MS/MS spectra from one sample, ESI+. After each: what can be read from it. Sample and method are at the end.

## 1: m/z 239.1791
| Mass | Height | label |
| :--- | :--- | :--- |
| 69.0704 | 4 | C5H9+ |
| 81.0704 | 5 | C6H9+ |
| 83.0495 | 4 |  |
| 91.0546 | 6 | C7H7+ |
| 93.0703 | 6 | C7H9+ |
| 95.0494 | 4 |  |
| 107.0859 | 4 | C8H11+ |
| 109.0652 | 4 |  |
| 115.0548 | 6 | C9H7+ |
| 123.0444 | 4 |  |
| 123.0803 | 4 |  |
| 129.0702 | 4 | C10H9+ |
| 155.0855 | 16 | C12H11+ |
| 157.1009 | 5 | C12H13+ |
| 169.1010 | 56 | C13H13+ |
| 171.1163 | 5 | C13H15+ |
| 173.0898 | 4 |  |
| 179.0846 | 4 |  |
| 181.1015 | 3 |  |
| 183.1167 | 88 | C14H15+ |
| 195.0847 | 4 |  |
| 197.0959 | 4 |  |
| 197.1324 | 25 | C15H17+ |
| 204.0909 | 4 |  |
| 211.1475 | 5 | C16H19+ |
| 221.1326 | 4 |  |
| 224.1200 | 6 |  |
| 239.1792 | 100 | C18H23+ precursor |
ID: Composition C18H23+; not identified further. (p = 0.98). Eluted at 256 s.

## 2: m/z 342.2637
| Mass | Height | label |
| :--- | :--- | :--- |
| 67.0547 | 9 | C5H7+ |
| 79.9294 | 5 |  |
| 81.0705 | 6 | C6H9+ |
| 83.8734 | 5 |  |
| 85.1193 | 5 |  |
| 86.0607 | 8 | C4H8NO+ |
| 87.0445 | 16 | C4H7O2+ |
| 95.0494 | 5 | C6H7O+ |
| 123.0803 | 8 | C8H11O+ |
| 136.0760 | 7 | C8H10NO+ |
| 137.0599 | 9 | C8H9O2+ |
| 138.1279 | 13 | C9H16N+ |
| 140.1429 | 7 | C9H18N+ |
| 153.0899 | 6 |  |
| 187.1127 | 7 | C13H15O+ |
| 191.1615 | 6 |  |
| 198.1486 | 30 | C11H20NO2+ |
| 206.1542 | 11 |  |
| 216.1593 | 12 | C11H22NO3+ |
| 224.1645 | 19 | C13H22NO2+ |
| 226.1793 | 9 |  |
| 290.0430 | 6 |  |
| 300.1318 | 8 |  |
| 311.1255 | 13 |  |
| 324.2533 | 100 | C19H34NO3+ |
| 325.2579 | 10 |  |
| 342.2642 | 91 | C19H36NO4+ precursor |
ID: Composition C19H36NO4+; not identified further. (p = 0.97). Eluted at 268 s.

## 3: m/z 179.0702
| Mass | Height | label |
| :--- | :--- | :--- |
| 55.0187 | 6 | C3H3O+ |
| 56.9655 | 4 |  |
| 67.0549 | 2 | C5H7+ |
| 79.0550 | 3 | C6H7+ |
| 81.0704 | 4 |  |
| 91.0546 | 14 | C7H7+ benzyl/tropylium |
| 93.0705 | 3 | C7H9+ |
| 95.0498 | 2 | C6H7O+ |
| 95.0859 | 3 | C7H11+ |
| 105.0702 | 8 | C8H9+ |
| 109.0654 | 2 | C7H9O+ |
| 119.0493 | 53 | C8H7O+ |
| 119.0859 | 5 |  |
| 123.0443 | 2 | C7H7O2+ |
| 123.0806 | 2 | C8H11O+ |
| 124.0522 | 2 |  |
| 133.0650 | 6 | C9H9O+ |
| 133.1012 | 11 |  |
| 137.0597 | 9 | C8H9O2+ |
| 137.0961 | 2 |  |
| 147.0440 | 100 | C9H7O2+ coumaroyl acylium |
| 148.0474 | 6 |  |
| 151.0753 | 7 | C9H11O2+ |
| 151.1118 | 2 |  |
| 161.0596 | 15 | C10H9O2+ |
| 161.0956 | 4 |  |
| 161.1321 | 2 |  |
| 179.0704 | 42 | C10H11O3+ precursor |
ID: Coniferyl aldehyde, C10H10O3, [M+H]+, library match (level 2). SMILES COc1cc(C=CC=O)ccc1O. Belongs to Benzenoids / Phenols. Eluted at 252 s.

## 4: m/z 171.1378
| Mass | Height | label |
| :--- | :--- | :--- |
| 55.0550 | 24 | C4H7+ |
| 56.9655 | 13 |  |
| 67.0550 | 11 | C5H7+ |
| 69.0706 | 100 | C5H9+ |
| 71.0497 | 10 | C4H7O+ |
| 72.0450 | 11 |  |
| 79.0548 | 15 | C6H7+ |
| 81.0704 | 8 | C6H9+ |
| 83.0496 | 7 | C5H7O+ |
| 83.0861 | 13 | C6H11+ |
| 89.0714 | 13 |  |
| 93.0703 | 15 | C7H9+ |
| 95.0860 | 23 | C7H11+ |
| 97.0654 | 14 | C6H9O+ |
| 97.1015 | 8 | C7H13+ |
| 100.1123 | 8 |  |
| 107.0857 | 12 | C8H11+ |
| 109.1015 | 6 | C8H13+ |
| 115.0756 | 8 | C6H11O2+ |
| 121.1013 | 5 | C9H13+ |
| 125.9611 | 7 |  |
| 129.0700 | 8 |  |
| 130.9666 | 8 |  |
| 135.1169 | 6 | C10H15+ |
| 143.0856 | 28 |  |
| 148.9771 | 41 |  |
| 153.1272 | 8 | C10H17O+ |
| 156.0934 | 11 |  |
ID: Composition C10H19O2+; not identified further. (p = 1.00). Eluted at 247 s.
Structure candidates for C10H18O2 [M+H]+, most likely first: Citronellic acid, CC(C)=CCCC(C)CC(=O)O, p=0.22 | delta-Decalactone, CCCCCC1CCCC(=O)O1, p=0.08 | gamma-Decalactone, CCCCCCC1CCC(=O)O1, p=0.07 | other, p=0.63

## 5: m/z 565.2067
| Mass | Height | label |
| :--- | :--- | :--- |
| 91.0545 | 8 | C7H7+ |
| 93.0702 | 4 | C7H9+ |
| 103.0545 | 5 | C8H7+ |
| 107.0495 | 7 | C7H7O+ |
| 121.0649 | 6 | C8H9O+ |
| 131.0490 | 7 | C9H7O+ |
| 133.0284 | 36 | C8H5O2+ |
| 137.0595 | 13 | C8H9O2+ |
| 145.0647 | 7 | C10H9O+ |
| 149.0596 | 10 | C9H9O2+ |
| 151.0752 | 13 | C9H11O2+ |
| 153.0545 | 8 | C8H9O3+ |
| 161.0598 | 6 | C10H9O2+ |
| 163.0749 | 5 | C10H11O2+ |
| 165.0550 | 12 | C9H9O3+ |
| 167.0702 | 100 | C9H11O3+ |
| 168.0737 | 5 |  |
| 173.0599 | 9 | C11H9O2+ |
| 181.0494 | 27 | C9H9O4+ |
| 191.0701 | 37 | C11H11O3+ |
| 203.0703 | 6 | C12H11O3+ |
| 223.0756 | 4 | C15H11O2+ |
| 233.0805 | 5 | C13H13O4+ |
| 255.1023 | 8 | C16H15O3+ |
| 287.1278 | 5 | C17H19O4+ |
| 329.1022 | 15 | C18H17O6+ |
| 337.1066 | 9 | C20H17O5+ |
| 369.1329 | 5 | C21H21O6+ |
ID: Composition C31H33O10+; not identified further. (p = 0.93). Eluted at 252 s.

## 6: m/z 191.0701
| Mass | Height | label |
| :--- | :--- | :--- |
| 56.9655 | 8 |  |
| 91.0547 | 10 | C7H7+ |
| 93.0703 | 9 | C7H9+ |
| 103.0548 | 37 | C8H7+ |
| 105.0703 | 47 | C8H9+ |
| 107.0497 | 13 | C7H7O+ |
| 107.0859 | 13 | C8H11+ |
| 117.0702 | 9 | C9H9+ |
| 118.0414 | 12 | C8H6O+• |
| 119.0856 | 16 | C9H11+ |
| 121.0653 | 9 | C8H9O+ |
| 121.1012 | 8 |  |
| 131.0493 | 49 | C9H7O+ |
| 131.0857 | 30 |  |
| 133.1014 | 11 |  |
| 135.0804 | 10 | C9H11O+ |
| 135.1169 | 12 |  |
| 145.1011 | 46 |  |
| 147.1172 | 11 |  |
| 148.0523 | 22 | C9H8O2+• |
| 149.1326 | 8 |  |
| 155.0855 | 8 |  |
| 163.0754 | 44 | C10H11O2+ |
| 163.1115 | 10 |  |
| 173.0959 | 30 |  |
| 173.1328 | 17 |  |
| 176.0469 | 12 | C10H8O3+• |
| 191.0701 | 100 | C11H11O3+ precursor |
ID: Composition C11H11O3+; not identified further. (p = 1.00). Eluted at 254 s.

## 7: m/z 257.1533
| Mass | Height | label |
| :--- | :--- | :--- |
| 81.0703 | 7 | C6H9+ |
| 91.0546 | 100 | C7H7+ |
| 95.0858 | 8 | C7H11+ |
| 105.0338 | 91 | C7H5O+ |
| 105.0702 | 8 | C8H9+ |
| 131.0856 | 9 | C10H11+ |
| 140.0682 | 7 |  |
| 145.1013 | 9 | C11H13+ |
| 147.1170 | 6 | C11H15+ |
| 151.0757 | 25 | C9H11O2+ |
| 157.1005 | 7 | C12H13+ |
| 159.0807 | 6 | C11H11O+ |
| 165.0545 | 12 |  |
| 169.1007 | 10 | C13H13+ |
| 171.1167 | 9 | C13H15+ |
| 173.0958 | 12 | C12H13O+ |
| 173.1320 | 8 | C13H17+ |
| 183.1176 | 15 | C14H15+ |
| 187.1119 | 7 | C13H15O+ |
| 197.1321 | 10 | C15H17+ |
| 211.1480 | 47 | C16H19+ |
| 212.1523 | 7 |  |
| 229.1587 | 10 | C16H21O+ |
| 229.1944 | 7 |  |
| 239.1400 | 7 |  |
| 239.1791 | 7 |  |
| 240.1956 | 8 |  |
| 257.1530 | 60 | C17H21O2+ precursor |
ID: Composition C17H21O2+; not identified further. (p = 0.99). Eluted at 244 s.

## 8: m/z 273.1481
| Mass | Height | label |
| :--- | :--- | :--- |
| 81.0705 | 20 | C6H9+ |
| 95.0860 | 22 | C7H11+ |
| 105.0338 | 13 | C7H5O+ |
| 105.0703 | 19 | C8H9+ |
| 107.0856 | 21 | C8H11+ |
| 109.1015 | 12 | C8H13+ |
| 119.0857 | 13 | C9H11+ |
| 121.1012 | 12 | C9H13+ |
| 123.0440 | 99 | C7H7O2+ |
| 131.0492 | 20 | C9H7O+ |
| 131.0852 | 23 | C10H11+ |
| 145.1013 | 22 | C11H13+ |
| 153.0183 | 16 |  |
| 157.1008 | 21 | C12H13+ |
| 159.1168 | 17 | C12H15+ |
| 169.0129 | 36 |  |
| 171.0803 | 25 | C12H11O+ |
| 171.1163 | 27 | C13H15+ |
| 185.0964 | 18 | C13H13O+ |
| 185.1325 | 18 | C14H17+ |
| 187.1115 | 26 | C13H15O+ |
| 199.1486 | 16 | C15H19+ |
| 213.1633 | 16 |  |
| 227.1427 | 100 | C16H19O+ |
| 227.1781 | 28 |  |
| 245.1531 | 37 | C16H21O2+ |
| 255.1733 | 20 |  |
| 273.1481 | 75 | C17H21O3+ precursor |
ID: Composition C17H21O3+; not identified further. (p = 0.99). Eluted at 259 s.

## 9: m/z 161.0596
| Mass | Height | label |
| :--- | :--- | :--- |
| 55.0186 | 2 |  |
| 56.9654 | 1 |  |
| 67.0548 | 1 |  |
| 79.0548 | 5 | C6H7+ |
| 81.0704 | 2 |  |
| 84.9601 | 1 |  |
| 91.0546 | 6 | C7H7+ |
| 103.0546 | 3 | C8H7+ |
| 105.0701 | 49 | C8H9+ |
| 106.0733 | 2 |  |
| 115.0542 | 5 | C9H7+ |
| 117.0699 | 3 | C9H9+ |
| 118.0416 | 1 |  |
| 119.0488 | 1 |  |
| 119.0857 | 7 |  |
| 127.0229 | 3 |  |
| 130.0411 | 2 |  |
| 131.0494 | 2 |  |
| 132.0889 | 1 |  |
| 133.0648 | 44 | C9H9O+ |
| 133.1009 | 7 |  |
| 134.0683 | 3 |  |
| 136.0280 | 3 |  |
| 143.0608 | 2 |  |
| 143.0858 | 3 |  |
| 146.0360 | 1 |  |
| 147.0436 | 3 | C9H7O2+ |
| 161.0596 | 100 | C10H9O2+ precursor |
ID: Composition C10H9O2+; not identified further. (p = 1.00). Eluted at 261 s.

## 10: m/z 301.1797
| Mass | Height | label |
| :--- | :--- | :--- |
| 59.0499 | 18 | C3H7O+ |
| 85.0653 | 38 | C5H9O+ |
| 95.0858 | 9 | C7H11+ |
| 109.1015 | 13 | C8H13+ |
| 119.0854 | 8 | C9H11+ |
| 121.1015 | 9 | C9H13+ |
| 131.0857 | 11 | C10H11+ |
| 133.1011 | 9 | C10H13+ |
| 145.0609 | 9 |  |
| 145.1012 | 13 | C11H13+ |
| 147.0804 | 10 | C10H11O+ |
| 147.1167 | 18 | C11H15+ |
| 155.0854 | 10 | C12H11+ |
| 157.1010 | 11 | C12H13+ |
| 171.1167 | 11 | C13H15+ |
| 193.1219 | 21 | C12H17O2+ |
| 197.1322 | 12 | C15H17+ |
| 199.1111 | 18 | C14H15O+ |
| 211.1477 | 13 | C16H19+ |
| 213.1268 | 13 | C15H17O+ |
| 225.1273 | 30 | C16H17O+ |
| 227.1796 | 9 | C17H23+ |
| 237.1636 | 13 | C18H21+ |
| 255.1741 | 60 | C18H23O+ |
| 265.1585 | 12 | C19H21O+ |
| 283.1689 | 100 | C19H23O2+ |
| 284.1726 | 11 |  |
| 301.1790 | 90 | C19H25O3+ precursor |
ID: Composition C19H25O3+; not identified further. Another ion of the same compound would help confirm this. (p = 0.97). Eluted at 242 s.

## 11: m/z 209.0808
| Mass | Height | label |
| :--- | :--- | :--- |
| 55.0187 | 10 | C3H3O+ |
| 69.0341 | 12 | C4H5O+ |
| 75.0447 | 11 | C3H7O2+ |
| 85.0289 | 8 | C4H5O2+ |
| 91.0547 | 19 | C7H7+ |
| 93.0339 | 34 | C6H5O+ |
| 93.0703 | 16 | C7H9+ |
| 95.0497 | 12 | C6H7O+ |
| 95.0862 | 10 | C7H11+ |
| 97.0651 | 15 | C6H9O+ |
| 103.0545 | 9 | C8H7+ |
| 106.0416 | 44 | C7H6O+• |
| 107.0857 | 6 | C8H11+ |
| 121.0649 | 68 | C8H9O+ |
| 121.1014 | 8 | C9H13+ |
| 123.0806 | 7 | C8H11O+ |
| 125.0598 | 43 | C7H9O2+ |
| 134.0362 | 7 |  |
| 135.1169 | 6 |  |
| 149.0597 | 100 | C9H9O2+ |
| 153.0550 | 8 | C8H9O3+ |
| 153.0909 | 17 | C9H13O2+ |
| 163.0759 | 7 | C10H11O2+ |
| 163.1116 | 10 |  |
| 177.0545 | 37 | C10H9O3+ |
| 181.0858 | 21 | C10H13O3+ |
| 191.0699 | 6 | C11H11O3+ |
| 209.0806 | 28 | C11H13O4+ precursor |
ID: Composition C11H13O4+; not identified further. (p = 1.00). Eluted at 240 s.

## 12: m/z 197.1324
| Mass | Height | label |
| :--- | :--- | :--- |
| 55.0547 | 3 | C4H7+ |
| 56.9656 | 8 |  |
| 67.0548 | 4 | C5H7+ |
| 69.0704 | 3 | C5H9+ |
| 79.0547 | 4 | C6H7+ |
| 81.0341 | 7 |  |
| 81.0703 | 7 | C6H9+ |
| 91.0550 | 11 | C7H7+ |
| 93.0703 | 4 | C7H9+ |
| 95.0858 | 4 | C7H11+ |
| 105.0702 | 4 | C8H9+ |
| 107.0856 | 3 | C8H11+ |
| 109.0652 | 4 |  |
| 113.9637 | 3 |  |
| 117.0699 | 9 | C9H9+ |
| 129.0690 | 4 |  |
| 133.1011 | 7 | C10H13+ |
| 137.0598 | 6 |  |
| 137.0961 | 4 |  |
| 141.0698 | 29 | C11H9+ |
| 151.0756 | 3 |  |
| 155.0851 | 20 | C12H11+ |
| 164.0844 | 3 |  |
| 165.0548 | 3 |  |
| 169.1011 | 14 | C13H13+ |
| 179.1064 | 6 |  |
| 182.1090 | 4 | C14H14+• |
| 197.1324 | 100 | C15H17+ precursor |
ID: Composition C15H17+; not identified further. (p = 0.99). Eluted at 268 s.

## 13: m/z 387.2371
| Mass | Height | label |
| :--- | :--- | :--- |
| 55.0550 | 44 | C4H7+ |
| 67.0548 | 16 | C5H7+ |
| 69.0341 | 8 | C4H5O+ |
| 69.0704 | 9 | C5H9+ |
| 71.0862 | 7 | C5H11+ |
| 79.0547 | 19 | C6H7+ |
| 81.0704 | 13 | C6H9+ |
| 83.0860 | 37 | C6H11+ |
| 87.0446 | 8 | C4H7O2+ |
| 93.0702 | 6 | C7H9+ |
| 97.1015 | 98 | C7H13+ |
| 107.0858 | 28 | C8H11+ |
| 125.0961 | 100 | C8H13O+ |
| 126.0996 | 5 |  |
| 135.0801 | 8 | C9H11O+ |
| 137.0596 | 12 | C8H9O2+ |
| 138.1276 | 17 |  |
| 143.1068 | 14 | C8H15O2+ |
| 153.0905 | 8 | C9H13O2+ |
| 171.1013 | 12 | C9H15O3+ |
| 189.1118 | 58 | C9H17O4+ |
| 199.1324 | 8 | C11H19O3+ |
| 206.1541 | 6 |  |
| 227.1272 | 9 | C12H19O4+ |
| 368.2425 | 31 |  |
| 369.1680 | 6 |  |
| 369.2484 | 13 |  |
| 387.2364 | 31 | C20H35O7+ precursor |
ID: Composition C20H35O7+; not identified further. (p = 1.00). Eluted at 267 s.

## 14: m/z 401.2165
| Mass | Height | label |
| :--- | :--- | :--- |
| 55.0187 | 4 |  |
| 55.0550 | 31 | C4H7+ |
| 67.0550 | 9 | C5H7+ |
| 69.0341 | 4 |  |
| 69.0705 | 16 | C5H9+ |
| 79.0547 | 7 | C6H7+ |
| 81.0705 | 4 | C6H9+ |
| 83.0861 | 100 | C6H11+ |
| 93.0703 | 6 | C7H9+ |
| 97.1016 | 61 | C7H13+ |
| 107.0858 | 18 | C8H11+ |
| 111.0807 | 45 | C7H11O+ |
| 125.0962 | 63 | C8H13O+ |
| 126.0996 | 3 |  |
| 129.0910 | 8 | C7H13O2+ |
| 135.0809 | 5 | C9H11O+ |
| 139.0756 | 7 | C8H11O2+ |
| 143.1066 | 3 |  |
| 153.0909 | 5 | C9H13O2+ |
| 157.0858 | 19 | C8H13O3+ |
| 167.0707 | 4 |  |
| 171.1015 | 7 | C9H15O3+ |
| 175.0965 | 53 | C8H15O4+ |
| 189.1120 | 41 | C9H17O4+ |
| 213.1119 | 18 | C11H17O4+ |
| 227.1276 | 18 | C12H19O4+ |
| 383.2064 | 8 | C20H31O7+ |
| 401.2170 | 49 | C20H33O8+ precursor |
ID: Best ion formula, uncertain: C20H33O8+. (p = 0.70). Eluted at 260 s.

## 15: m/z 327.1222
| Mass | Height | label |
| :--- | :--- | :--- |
| 67.0546 | 13 | C5H7+ |
| 71.0861 | 18 | C5H11+ |
| 81.0703 | 19 | C6H9+ |
| 83.0494 | 15 | C5H7O+ |
| 91.0549 | 22 | C7H7+ |
| 93.0699 | 25 | C7H9+ |
| 95.0860 | 14 | C7H11+ |
| 99.0807 | 14 | C6H11O+ |
| 107.0493 | 14 | C7H7O+ |
| 119.0493 | 15 | C8H7O+ |
| 121.0647 | 13 | C8H9O+ |
| 137.0597 | 85 | C8H9O2+ |
| 151.0385 | 37 | C8H7O3+ |
| 177.0544 | 17 | C10H9O3+ |
| 235.0753 | 15 | C16H11O2+ |
| 245.1522 | 14 |  |
| 249.0901 | 53 |  |
| 253.1586 | 18 |  |
| 267.1013 | 27 | C17H15O3+ |
| 277.0856 | 74 | C18H13O3+ |
| 278.0897 | 15 |  |
| 281.1522 | 18 |  |
| 283.0935 | 20 |  |
| 291.1955 | 27 |  |
| 295.0950 | 29 |  |
| 299.1266 | 30 |  |
| 309.1115 | 34 |  |
| 327.1209 | 100 | C19H19O5+ precursor |
ID: Composition C19H19O5+; not identified further. (p = 1.00). Eluted at 258 s.

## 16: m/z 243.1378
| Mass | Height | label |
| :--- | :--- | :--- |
| 91.0547 | 11 | C7H7+ |
| 93.0702 | 8 | C7H9+ |
| 95.0862 | 9 | C7H11+ |
| 105.0337 | 11 | C7H5O+ |
| 105.0700 | 8 | C8H9+ |
| 107.0853 | 9 | C8H11+ |
| 121.0650 | 16 | C8H9O+ |
| 133.1015 | 10 | C10H13+ |
| 143.0853 | 8 | C11H11+ |
| 145.1014 | 11 | C11H13+ |
| 155.0859 | 8 | C12H11+ |
| 157.1012 | 9 | C12H13+ |
| 159.1168 | 11 | C12H15+ |
| 161.0596 | 100 | C10H9O2+ |
| 161.0957 | 10 | C11H13O+ |
| 169.1012 | 9 | C13H13+ |
| 171.1172 | 8 | C13H15+ |
| 173.0596 | 38 | C11H9O2+ |
| 183.0439 | 11 |  |
| 187.0752 | 48 | C12H11O2+ |
| 187.1116 | 11 | C13H15O+ |
| 187.1483 | 10 | C14H19+ |
| 197.1324 | 46 | C15H17+ |
| 198.1361 | 7 |  |
| 215.1435 | 8 | C15H19O+ |
| 225.1278 | 11 | C16H17O+ |
| 225.1633 | 11 |  |
| 243.1380 | 76 | C16H19O2+ precursor |
ID: Composition C16H19O2+; not identified further. (p = 0.99). Eluted at 261 s.

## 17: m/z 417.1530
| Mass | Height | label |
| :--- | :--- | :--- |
| 103.0545 | 3 |  |
| 107.0494 | 6 | C7H7O+ |
| 109.1016 | 3 |  |
| 123.0441 | 3 |  |
| 131.0492 | 7 | C9H7O+ |
| 137.0598 | 3 |  |
| 145.0650 | 5 | C10H9O+ |
| 163.0747 | 7 | C10H11O2+ |
| 167.0702 | 100 | C9H11O3+ |
| 173.0600 | 20 | C11H9O2+ |
| 173.1158 | 2 |  |
| 181.0495 | 61 | C9H9O4+ |
| 182.0527 | 4 |  |
| 191.0703 | 38 | C11H11O3+ |
| 195.0655 | 5 | C10H11O4+ |
| 205.0856 | 4 | C12H13O3+ |
| 207.0647 | 3 |  |
| 233.0803 | 8 | C13H13O4+ |
| 235.0955 | 6 |  |
| 313.1064 | 3 |  |
| 315.0853 | 4 |  |
| 329.0998 | 3 |  |
| 357.0944 | 37 |  |
| 357.1341 | 4 |  |
| 358.0974 | 4 |  |
| 387.1451 | 7 | C21H23O7+ |
| 399.1431 | 3 |  |
| 417.1503 | 43 | C22H25O8+ precursor |
ID: Composition C22H25O8+; not identified further. Likely class: Furanoid lignans. (p = 1.00). Eluted at 247 s.

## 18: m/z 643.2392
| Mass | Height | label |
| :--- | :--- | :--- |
| 137.0594 | 6 | C8H9O2+ |
| 167.0700 | 100 | C9H11O3+ |
| 173.0599 | 25 | C11H9O2+ |
| 181.0494 | 42 | C9H9O4+ |
| 191.0701 | 16 | C11H11O3+ |
| 205.0868 | 10 | C12H13O3+ |
| 233.0807 | 9 | C13H13O4+ |
| 387.1436 | 11 | C21H23O7+ |
| 406.2424 | 6 |  |
| 417.1538 | 40 | C22H25O8+ |
ID: Likely formula C33H38O13 ([M+H]+, ion C33H39O13+). Likely class: Furanoid lignans. (p = 0.92). Eluted at 253 s.

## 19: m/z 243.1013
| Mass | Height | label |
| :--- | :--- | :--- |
| 91.0546 | 14 | C7H7+ |
| 105.0339 | 3 | C7H5O+ |
| 105.0701 | 10 | C8H9+ |
| 107.0494 | 10 | C7H7O+ |
| 119.0493 | 23 | C8H7O+ |
| 121.0649 | 28 | C8H9O+ |
| 123.0441 | 8 | C7H7O2+ |
| 125.0598 | 4 | C7H9O2+ |
| 133.0648 | 26 | C9H9O+ |
| 135.0442 | 6 | C8H7O2+ |
| 137.0600 | 4 | C8H9O2+ |
| 141.0695 | 6 | C11H9+ |
| 145.0649 | 4 | C10H9O+ |
| 147.0802 | 5 | C10H11O+ |
| 149.0596 | 31 | C9H9O2+ |
| 150.0681 | 4 | C9H10O2+• |
| 155.0851 | 4 | C12H11+ |
| 159.0807 | 4 | C11H11O+ |
| 165.0696 | 5 | C13H9+ |
| 183.0804 | 9 | C13H11O+ |
| 185.1534 | 6 |  |
| 197.0963 | 3 | C14H13O+ |
| 197.1322 | 23 |  |
| 210.0676 | 4 | C14H10O2+• |
| 211.0744 | 5 |  |
| 225.0898 | 5 |  |
| 228.0783 | 5 | C14H12O3+• |
| 243.1013 | 100 | C15H15O3+ precursor |
ID: Composition C15H15O3+; not identified further. Likely class: Stilbenes. (p = 1.00). Eluted at 266 s.

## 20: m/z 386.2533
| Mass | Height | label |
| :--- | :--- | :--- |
| 71.0862 | 11 | C5H11+ |
| 83.0861 | 5 | C6H11+ |
| 87.0444 | 17 | C4H7O2+ |
| 94.0656 | 4 | C6H8N+ |
| 95.0859 | 4 | C7H11+ |
| 97.1017 | 3 |  |
| 99.0807 | 9 | C6H11O+ |
| 109.1012 | 3 |  |
| 125.0963 | 5 | C8H13O+ |
| 137.0596 | 8 | C8H9O2+ |
| 138.1276 | 44 | C9H16N+ |
| 150.1277 | 4 |  |
| 167.0700 | 6 | C9H11O3+ |
| 180.1019 | 4 |  |
| 181.0491 | 4 | C9H9O4+ |
| 184.1333 | 9 | C10H18NO2+ |
| 198.1482 | 4 |  |
| 206.1534 | 9 | C13H20NO+ |
| 224.1640 | 9 | C13H22NO2+ |
| 236.1637 | 4 |  |
| 236.2012 | 5 | C15H26NO+ |
| 252.1583 | 3 |  |
| 270.1711 | 9 | C14H24NO4+ |
| 282.2059 | 12 | C16H28NO3+ |
| 345.2029 | 4 |  |
| 368.2427 | 100 | C20H34NO5+ |
| 369.2452 | 11 |  |
| 386.2528 | 35 | C20H36NO6+ precursor |
ID: Likely formula C20H35NO6 ([M+H]+, ion C20H36NO6+). (p = 0.94). Eluted at 269 s.

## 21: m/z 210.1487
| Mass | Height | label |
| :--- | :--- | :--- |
| 71.0498 | 3 |  |
| 71.0861 | 100 | C5H11+ |
| 81.0705 | 4 |  |
| 91.0547 | 3 |  |
| 93.0340 | 3 |  |
| 93.0699 | 4 |  |
| 94.0656 | 3 |  |
| 95.0858 | 5 | C7H11+ |
| 97.0652 | 2 |  |
| 99.0444 | 8 | C5H7O2+ |
| 99.0808 | 72 | C6H11O+ |
| 107.0861 | 3 |  |
| 112.0760 | 8 | C6H10NO+ |
| 119.0860 | 2 |  |
| 121.0649 | 4 |  |
| 122.0681 | 2 |  |
| 123.0803 | 2 |  |
| 125.0598 | 3 |  |
| 133.1013 | 3 |  |
| 135.1167 | 6 | C10H15+ |
| 149.0599 | 3 |  |
| 150.0632 | 2 |  |
| 155.0855 | 3 |  |
| 167.0701 | 2 |  |
| 167.0855 | 2 |  |
| 175.1480 | 3 |  |
| 196.0939 | 2 |  |
| 210.1490 | 39 | C12H20NO2+ precursor |
ID: Composition C12H20NO2+; not identified further. (p = 0.94). Eluted at 246 s.

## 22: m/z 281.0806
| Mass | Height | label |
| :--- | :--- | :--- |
| 81.0705 | 7 |  |
| 91.0547 | 24 | C7H7+ |
| 93.0705 | 4 |  |
| 95.0858 | 6 |  |
| 107.0861 | 4 |  |
| 109.0654 | 4 |  |
| 115.0548 | 5 | C9H7+ |
| 127.1123 | 4 |  |
| 137.0597 | 13 |  |
| 147.0441 | 7 | C9H7O2+ |
| 147.1170 | 4 |  |
| 159.1168 | 10 |  |
| 183.0801 | 4 | C13H11O+ |
| 193.1010 | 9 | C15H13+ |
| 195.1168 | 4 |  |
| 205.1021 | 4 |  |
| 207.0802 | 4 | C15H11O+ |
| 208.0564 | 10 |  |
| 217.0619 | 33 |  |
| 217.1596 | 8 |  |
| 225.0913 | 11 | C15H13O2+ |
| 226.0675 | 11 |  |
| 235.1693 | 6 |  |
| 245.1533 | 6 |  |
| 253.0859 | 100 | C16H13O3+ |
| 254.0880 | 9 |  |
| 263.0704 | 6 | C17H11O3+ |
| 281.0818 | 48 | C17H13O4+ precursor |
ID: Composition C17H13O4+; not identified further. (p = 0.97). Eluted at 249 s.

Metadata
Instrument: Q Exactive
This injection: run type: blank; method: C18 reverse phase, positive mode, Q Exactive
Project: ONR Primary - Stool and Plasma
Keywords: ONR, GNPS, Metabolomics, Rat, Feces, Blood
